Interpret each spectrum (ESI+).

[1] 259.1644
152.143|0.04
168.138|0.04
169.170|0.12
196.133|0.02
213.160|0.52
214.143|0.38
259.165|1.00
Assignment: Likely formula C12H22N2O4 ([M+H]+, ion C12H23N2O4+). Class: Carboxylic acids and derivatives. RT = 0.7 min.
Chance of each structure for C12H22N2O4 [M+H]+: NC(CCCCNC1(C(=O)O)CCCC1)C(=O)O (in silico), p=11%; none of these, p=89%
Annotated peaks: 152.143 = C10H18N+; 168.138 = C10H18NO+ loss of C2H5NO3; 169.170 = C10H21N2+ loss of C2H2O4; 213.160 = C11H21N2O2+ loss of CH2O2; 214.143 = C11H20NO3+ loss of CH3NO; 259.165 = C12H23N2O4+ precursor

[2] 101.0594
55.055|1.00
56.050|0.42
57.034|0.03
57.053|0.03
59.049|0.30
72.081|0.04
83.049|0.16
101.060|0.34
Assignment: Likely formula C5H8O2 ([M+H]+, ion C5H9O2+). RT = 0.7 min.
Chance of each structure for C5H8O2 [M+H]+: 5-valerolactone, O=C1CCCCO1, p=22%; Gamma-Valerolactone, CC1CCC(=O)O1, p=5%; none of these, p=73%
Annotated peaks: 55.055 = C4H7+ loss of CH2O2; 59.049 = C3H7O+ loss of C2H2O; 83.049 = C5H7O+ loss of H2O; 101.060 = C5H9O2+ precursor

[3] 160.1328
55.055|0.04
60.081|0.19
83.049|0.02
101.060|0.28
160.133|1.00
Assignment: Composition C8H18NO2+; not identified further. RT = 0.7 min.
Annotated peaks: 55.055 = C4H7+; 60.081 = C3H10N+; 83.049 = C5H7O+ loss of C3H11NO; 101.060 = C5H9O2+ loss of C3H9N; 160.133 = C8H18NO2+ precursor

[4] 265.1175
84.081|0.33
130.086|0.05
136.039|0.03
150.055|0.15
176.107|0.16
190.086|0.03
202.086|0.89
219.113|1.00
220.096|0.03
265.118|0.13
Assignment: Ion formula probably C13H17N2O4+. RT = 0.7 min.
Annotated peaks: 84.081 = C5H10N+; 130.086 = C6H12NO2+; 150.055 = C8H8NO2+; 176.107 = C11H14NO+ loss of C2H3NO3; 202.086 = C12H12NO2+ loss of CH5NO2; 219.113 = C12H15N2O2+ loss of CH2O2; 265.118 = C13H17N2O4+ precursor

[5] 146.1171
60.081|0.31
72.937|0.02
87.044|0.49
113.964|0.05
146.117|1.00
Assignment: Composition C7H16NO2+; not identified further. RT = 0.8 min.
Annotated peaks: 60.081 = C3H10N+ loss of C4H6O2; 87.044 = C4H7O2+ loss of C3H9N; 146.117 = C7H16NO2+ precursor

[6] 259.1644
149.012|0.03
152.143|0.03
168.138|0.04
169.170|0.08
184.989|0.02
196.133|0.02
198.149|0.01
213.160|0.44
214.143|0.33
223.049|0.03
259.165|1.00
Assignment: Likely formula C12H22N2O4 ([M+H]+, ion C12H23N2O4+). Class: Carboxylic acids and derivatives. RT = 0.8 min.
Annotated peaks: 152.143 = C10H18N+; 168.138 = C10H18NO+ loss of C2H5NO3; 169.170 = C10H21N2+ loss of C2H2O4; 196.133 = C11H18NO2+ loss of CH5NO2; 213.160 = C11H21N2O2+ loss of CH2O2; 214.143 = C11H20NO3+ loss of CH3NO; 259.165 = C12H23N2O4+ precursor

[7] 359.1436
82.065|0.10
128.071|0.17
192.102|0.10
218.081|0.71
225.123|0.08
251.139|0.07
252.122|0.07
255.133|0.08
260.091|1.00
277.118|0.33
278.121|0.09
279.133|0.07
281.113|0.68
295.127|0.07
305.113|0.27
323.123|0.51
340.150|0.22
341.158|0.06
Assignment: Likely formula C15H22N2O8 ([M+H]+, ion C15H23N2O8+). Class: Carboxylic acids and derivatives. RT = 0.8 min.
Annotated peaks: 82.065 = C5H8N+; 128.071 = C6H10NO2+; 192.102 = C11H14NO2+; 218.081 = C12H12NO3+; 225.123 = C11H17N2O3+; 251.139 = C13H19N2O3+; 252.122 = C13H18NO4+; 260.091 = C14H14NO4+ loss of CH9NO4; 277.118 = C14H17N2O4+ loss of CH6O4; 281.113 = C13H17N2O5+ loss of C2H6O3; 305.113 = C15H17N2O5+ loss of 3 H2O; 323.123 = C15H19N2O6+ loss of 2 H2O

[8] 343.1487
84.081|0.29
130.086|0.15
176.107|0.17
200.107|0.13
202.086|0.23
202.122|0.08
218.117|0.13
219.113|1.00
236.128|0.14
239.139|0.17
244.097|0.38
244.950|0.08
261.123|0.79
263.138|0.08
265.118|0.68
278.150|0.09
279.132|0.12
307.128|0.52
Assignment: Likely formula C15H22N2O7 ([M+H]+, ion C15H23N2O7+). Class: Carboxylic acids and derivatives. RT = 0.8 min.
Annotated peaks: 84.081 = C5H10N+; 130.086 = C6H12NO2+; 176.107 = C11H14NO+; 200.107 = C13H14NO+; 202.086 = C12H12NO2+; 202.122 = C13H16NO+; 218.117 = C13H16NO2+; 219.113 = C12H15N2O2+; 236.128 = C13H18NO3+; 239.139 = C12H19N2O3+; 244.097 = C14H14NO3+ loss of CH9NO4; 261.123 = C14H17N2O3+ loss of CH6O4; 263.138 = C14H19N2O3+ loss of CH4O4; 265.118 = C13H17N2O4+ loss of C2H6O3; 307.128 = C15H19N2O5+ loss of 2 H2O

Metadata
Source: Panthera leo
Mass spectrometer: Q Exactive
Method: LC-MS/MS, Q Exactive, DDA
Extract: 50% methanol
Material: feces
Study: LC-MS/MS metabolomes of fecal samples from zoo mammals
Tags: Feces
